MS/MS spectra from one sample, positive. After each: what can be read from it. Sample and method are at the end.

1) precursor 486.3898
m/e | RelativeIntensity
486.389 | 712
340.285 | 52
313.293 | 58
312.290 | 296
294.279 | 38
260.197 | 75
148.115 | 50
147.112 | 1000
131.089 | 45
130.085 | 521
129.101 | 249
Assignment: Main product ions: 312.290 C19H38NO2+, 147.112 C6H15N2O2+, 130.085 C6H12NO2+. Likely formula C26H51N3O5 ([M+H]+, ion C26H52N3O5+). Class: Polypeptides. (p = 1.00). Observed at 8.8 min.
Candidates for C26H51N3O5 [M+H]+, with the chance of each: 9% CCCCCCCCCCCC(O)CC(=O)NC(C(=O)NC(CCCCN)C(=O)O)C(C)CC (in silico); 4% CCCCCCCCCCCC(O)CC(=O)NC(CC(C)C)C(=O)NC(CCCCN)C(=O)O (in silico); 87% none of these

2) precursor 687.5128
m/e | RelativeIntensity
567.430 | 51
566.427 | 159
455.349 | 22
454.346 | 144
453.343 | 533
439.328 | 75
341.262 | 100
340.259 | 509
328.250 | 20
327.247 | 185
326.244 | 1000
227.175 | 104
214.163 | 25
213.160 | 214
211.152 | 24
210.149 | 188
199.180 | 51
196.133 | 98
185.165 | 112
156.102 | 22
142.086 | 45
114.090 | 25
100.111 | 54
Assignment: Likely formula C38H66N6O5 ([M+H]+, ion C38H67N6O5+). Class: Carboxylic acids and derivatives. (p = 0.96). Observed at 8.2 min.
Candidates for C38H66N6O5 [M+H]+, with the chance of each: 8% CNC(C(=O)NC(C(=O)N(C)C(C(=O)N(C)C(C(=O)N(C)C(CC(C)C)C(=O)NCCc1ccccc1)C(C)C)C(C)C)C(C)C)C(C)C (in silico); 5% CNC(CC(C)C)C(=O)N(C)C(C(=O)NC(C(=O)N(C)C(C(=O)N(C)C(C(=O)NCCc1ccccc1)C(C)C)C(C)C)C(C)C)C(C)C; 5% CNC(CC(C)C)C(=O)NC(C(=O)N(C)C(C(=O)N(C)C(C(=O)N(C)C(C(=O)NCCc1ccccc1)C(C)C)C(C)C)C(C)C)C(C)C; 82% none of these

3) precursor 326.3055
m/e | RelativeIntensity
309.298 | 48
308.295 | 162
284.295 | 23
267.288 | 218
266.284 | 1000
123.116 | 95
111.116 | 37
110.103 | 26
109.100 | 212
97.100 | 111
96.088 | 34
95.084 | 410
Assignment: Ion formula probably C20H40NO2+. (p = 0.79). Observed at 12.0 min.

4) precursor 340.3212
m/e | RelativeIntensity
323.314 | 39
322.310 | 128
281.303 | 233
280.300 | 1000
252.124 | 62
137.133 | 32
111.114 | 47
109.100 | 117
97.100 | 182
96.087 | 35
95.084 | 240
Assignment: Main product ions: 322.310 C21H40NO+, 280.300 C19H38N+, 111.114 C8H15+, 109.100 C8H13+, 97.100 C7H13+, 95.084 C7H11+. Likely formula C21H41NO2 ([M+H]+, ion C21H42NO2+). (p = 0.96). Observed at 12.6 min.

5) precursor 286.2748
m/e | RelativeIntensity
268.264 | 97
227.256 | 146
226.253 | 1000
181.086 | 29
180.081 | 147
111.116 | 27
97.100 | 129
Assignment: Likely formula C17H35NO2 ([M+H]+, ion C17H36NO2+). (p = 0.99). Observed at 11.2 min.

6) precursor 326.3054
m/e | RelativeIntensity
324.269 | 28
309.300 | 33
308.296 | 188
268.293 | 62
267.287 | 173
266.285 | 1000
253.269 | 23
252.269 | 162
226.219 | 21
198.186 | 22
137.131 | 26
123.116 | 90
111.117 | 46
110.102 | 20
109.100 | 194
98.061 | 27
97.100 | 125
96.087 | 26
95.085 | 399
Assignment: Ion formula probably C20H40NO2+. (p = 0.79). Observed at 11.9 min.

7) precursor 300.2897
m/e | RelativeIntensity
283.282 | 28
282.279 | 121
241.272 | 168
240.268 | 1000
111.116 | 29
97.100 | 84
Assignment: Assigned ions: 282.279 C18H36NO+, 240.268 C16H34N+, 97.100 C7H13+. Likely formula C18H37NO2 ([M+H]+, ion C18H38NO2+). (p = 0.98). Observed at 11.7 min.
Candidates for C18H37NO2 [M+H]+, with the chance of each: 22% N-[(2S,3R)-3-hydroxyhexadecan-2-yl]acetamide, CCCCCCCCCCCCCC(O)C(C)NC(C)=O; 18% N-(16-hydroxyhexadecyl)acetamide, CC(=O)NCCCCCCCCCCCCCCCCO; 3% N-(2-hydroxyhexadecan-6-yl)acetamide, CCCCCCCCCCC(CCCC(C)O)NC(C)=O; 57% none of these

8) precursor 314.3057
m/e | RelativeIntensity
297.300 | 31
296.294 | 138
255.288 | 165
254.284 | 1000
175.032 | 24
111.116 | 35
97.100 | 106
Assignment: Peaks explained: 296.294 C19H38NO+, 254.284 C17H36N+, 97.100 C7H13+. Likely formula C19H39NO2 ([M+H]+, ion C19H40NO2+). (p = 0.99). Observed at 12.4 min.
Candidates for C19H39NO2 [M+H]+, with the chance of each: 10% CCCCCCCCCCCCCCC(O)C(C)NC(C)=O (in silico); 90% none of these

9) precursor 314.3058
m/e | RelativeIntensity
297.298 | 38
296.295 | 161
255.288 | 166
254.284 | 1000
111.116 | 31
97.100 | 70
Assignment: Likely formula C19H39NO2 ([M+H]+, ion C19H40NO2+). (p = 0.99). Observed at 12.5 min.
Candidates for C19H39NO2 [M+H]+, with the chance of each: 10% CCCCCCCCCCCCCCC(O)C(C)NC(C)=O (in silico); 90% none of these

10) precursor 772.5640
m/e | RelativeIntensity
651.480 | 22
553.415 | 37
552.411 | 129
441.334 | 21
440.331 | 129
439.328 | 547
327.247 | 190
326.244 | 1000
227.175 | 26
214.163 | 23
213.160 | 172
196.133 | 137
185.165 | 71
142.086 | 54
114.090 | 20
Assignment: Peaks explained: 213.160 C11H21N2O2+, 196.133 C11H18NO2+, 185.165 C10H21N2O+, 142.086 C7H12NO2+. Likely formula C42H73N7O6 ([M+H]+, ion C42H74N7O6+). (p = 0.95). Observed at 8.1 min.
Candidates for C42H73N7O6 [M+H]+, with the chance of each: 12% Rhabdopeptide O, CNC(C(=O)NC(C(=O)N(C)C(C(=O)N(C)C(C(=O)NC(C(=O)N(C)C(C(=O)NCCc1ccccc1)C(C)C)C(C)C)C(C)C)C(C)C)C(C)C)C(C)C; 6% CNC(C(=O)NC(C(=O)N(C)C(C(=O)N(C)C(C(=O)N(C)C(C(=O)NC(C(=O)NCCc1ccccc1)C(C)C)C(C)C)C(C)C)C(C)C)C(C)C)C(C)C (in silico); 82% none of these

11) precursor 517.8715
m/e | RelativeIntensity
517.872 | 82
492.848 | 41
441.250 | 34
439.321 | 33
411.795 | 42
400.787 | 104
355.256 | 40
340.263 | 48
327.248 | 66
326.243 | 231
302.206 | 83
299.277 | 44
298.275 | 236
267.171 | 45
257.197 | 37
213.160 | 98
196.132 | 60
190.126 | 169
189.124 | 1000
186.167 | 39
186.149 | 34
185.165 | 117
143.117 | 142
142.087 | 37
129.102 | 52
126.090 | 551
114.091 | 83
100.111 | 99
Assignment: Unknown. Observed at 9.4 min.

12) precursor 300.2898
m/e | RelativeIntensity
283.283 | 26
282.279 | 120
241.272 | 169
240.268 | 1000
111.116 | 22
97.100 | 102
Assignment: Likely formula C18H37NO2 ([M+H]+, ion C18H38NO2+). (p = 0.98). Observed at 11.7 min.
Candidates for C18H37NO2 [M+H]+, with the chance of each: 22% N-[(2S,3R)-3-hydroxyhexadecan-2-yl]acetamide, CCCCCCCCCCCCCC(O)C(C)NC(C)=O; 18% N-(16-hydroxyhexadecyl)acetamide, CC(=O)NCCCCCCCCCCCCCCCCO; 3% N-(2-hydroxyhexadecan-6-yl)acetamide, CCCCCCCCCCC(CCCC(C)O)NC(C)=O; 57% none of these

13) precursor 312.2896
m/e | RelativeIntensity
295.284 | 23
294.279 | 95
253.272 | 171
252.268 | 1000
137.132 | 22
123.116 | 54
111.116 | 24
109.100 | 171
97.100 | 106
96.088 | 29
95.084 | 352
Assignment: Ion formula probably C19H38NO2+. (p = 0.74). Observed at 11.5 min.

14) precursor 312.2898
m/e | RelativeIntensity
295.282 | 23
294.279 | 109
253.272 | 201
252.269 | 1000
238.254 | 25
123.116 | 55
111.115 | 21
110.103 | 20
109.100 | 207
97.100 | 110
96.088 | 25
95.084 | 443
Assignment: Peaks explained: 252.269 C17H34N+, 95.084 C7H11+. Ion formula probably C19H38NO2+. (p = 0.74). Observed at 11.5 min.

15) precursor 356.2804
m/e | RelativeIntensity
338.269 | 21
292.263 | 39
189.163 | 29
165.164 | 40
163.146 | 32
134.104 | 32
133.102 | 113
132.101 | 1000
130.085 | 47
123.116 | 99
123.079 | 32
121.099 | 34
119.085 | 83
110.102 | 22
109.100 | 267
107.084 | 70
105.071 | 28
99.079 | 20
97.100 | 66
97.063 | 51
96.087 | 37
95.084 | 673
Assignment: Likely formula C20H37NO4 ([M+H]+, ion C20H38NO4+). (p = 0.95). Observed at 10.2 min.

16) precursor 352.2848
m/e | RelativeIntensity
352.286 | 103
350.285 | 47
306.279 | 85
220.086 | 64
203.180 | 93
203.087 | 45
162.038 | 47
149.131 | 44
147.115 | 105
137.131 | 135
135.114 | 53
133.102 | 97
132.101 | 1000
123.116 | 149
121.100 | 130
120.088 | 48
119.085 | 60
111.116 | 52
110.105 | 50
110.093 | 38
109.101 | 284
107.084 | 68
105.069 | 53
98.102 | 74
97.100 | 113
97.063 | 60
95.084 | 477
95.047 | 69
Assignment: The ion is C21H38NO3+. (p = 0.94). Observed at 10.7 min.

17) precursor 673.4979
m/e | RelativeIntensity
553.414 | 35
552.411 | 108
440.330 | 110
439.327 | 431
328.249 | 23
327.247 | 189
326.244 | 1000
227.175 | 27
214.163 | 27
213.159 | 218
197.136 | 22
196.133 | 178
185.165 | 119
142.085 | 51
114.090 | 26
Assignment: Likely formula C37H64N6O5 ([M+H]+, ion C37H65N6O5+). (p = 0.98). Observed at 7.9 min.
Candidates for C37H64N6O5 [M+H]+, with the chance of each: 50% CNC(C(=O)NC(C(=O)N(C)C(C(=O)N(C)C(C(=O)N(C)C(C(=O)NCCc1ccccc1)C(C)C)C(C)C)C(C)C)C(C)C)C(C)C; 50% none of these

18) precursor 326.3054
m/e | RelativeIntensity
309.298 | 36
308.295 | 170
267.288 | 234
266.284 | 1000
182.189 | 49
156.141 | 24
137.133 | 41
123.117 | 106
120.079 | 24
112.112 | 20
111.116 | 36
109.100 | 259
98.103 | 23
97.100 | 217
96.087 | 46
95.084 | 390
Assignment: Assigned ions: 266.284 C18H36N+, 109.100 C8H13+, 97.100 C7H13+, 95.084 C7H11+. Ion formula probably C20H40NO2+. (p = 0.79). Observed at 12.2 min.

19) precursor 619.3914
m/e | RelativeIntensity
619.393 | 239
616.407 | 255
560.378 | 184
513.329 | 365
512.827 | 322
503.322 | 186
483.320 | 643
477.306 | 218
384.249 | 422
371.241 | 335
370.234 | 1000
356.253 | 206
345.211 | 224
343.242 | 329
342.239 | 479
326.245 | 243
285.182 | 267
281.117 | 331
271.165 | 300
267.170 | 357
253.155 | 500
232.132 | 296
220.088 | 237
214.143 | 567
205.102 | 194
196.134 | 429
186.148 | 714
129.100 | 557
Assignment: Not annotated. Observed at 9.7 min.

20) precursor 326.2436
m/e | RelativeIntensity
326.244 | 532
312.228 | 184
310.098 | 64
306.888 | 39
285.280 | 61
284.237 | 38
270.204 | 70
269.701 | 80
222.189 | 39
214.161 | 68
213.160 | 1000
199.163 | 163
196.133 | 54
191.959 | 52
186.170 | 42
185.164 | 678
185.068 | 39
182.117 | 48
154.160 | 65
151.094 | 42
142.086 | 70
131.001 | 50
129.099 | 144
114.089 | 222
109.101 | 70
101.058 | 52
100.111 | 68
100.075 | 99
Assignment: Unknown. Observed at 8.3 min.

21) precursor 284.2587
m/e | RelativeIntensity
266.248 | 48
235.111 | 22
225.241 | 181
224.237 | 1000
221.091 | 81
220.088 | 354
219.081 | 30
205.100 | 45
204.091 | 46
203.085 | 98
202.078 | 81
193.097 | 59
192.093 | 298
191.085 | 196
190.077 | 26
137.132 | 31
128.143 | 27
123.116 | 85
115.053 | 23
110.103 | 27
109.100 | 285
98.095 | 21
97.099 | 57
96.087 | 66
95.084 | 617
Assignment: The ion is C17H34NO2+. (p = 0.93). Observed at 10.4 min.

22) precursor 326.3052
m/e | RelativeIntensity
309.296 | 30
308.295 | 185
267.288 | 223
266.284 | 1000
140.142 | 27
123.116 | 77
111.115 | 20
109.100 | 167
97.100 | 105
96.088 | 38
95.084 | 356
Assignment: Fragments: 266.284 C18H36N+, 95.084 C7H11+. Ion formula probably C20H40NO2+. (p = 0.79). Observed at 12.0 min.

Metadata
Organism: Photorhabdus or Xenorhabdus
Mass spectrometer: impact
Preparation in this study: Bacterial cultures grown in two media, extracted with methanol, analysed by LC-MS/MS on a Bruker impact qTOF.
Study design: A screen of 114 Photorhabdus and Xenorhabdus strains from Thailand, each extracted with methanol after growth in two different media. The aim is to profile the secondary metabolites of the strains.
Material: bacterial culture extract
Method: Bruker impact qTOF LC-MS/MS
Extract: methanol
Data set: PhotoXeno Thai screen
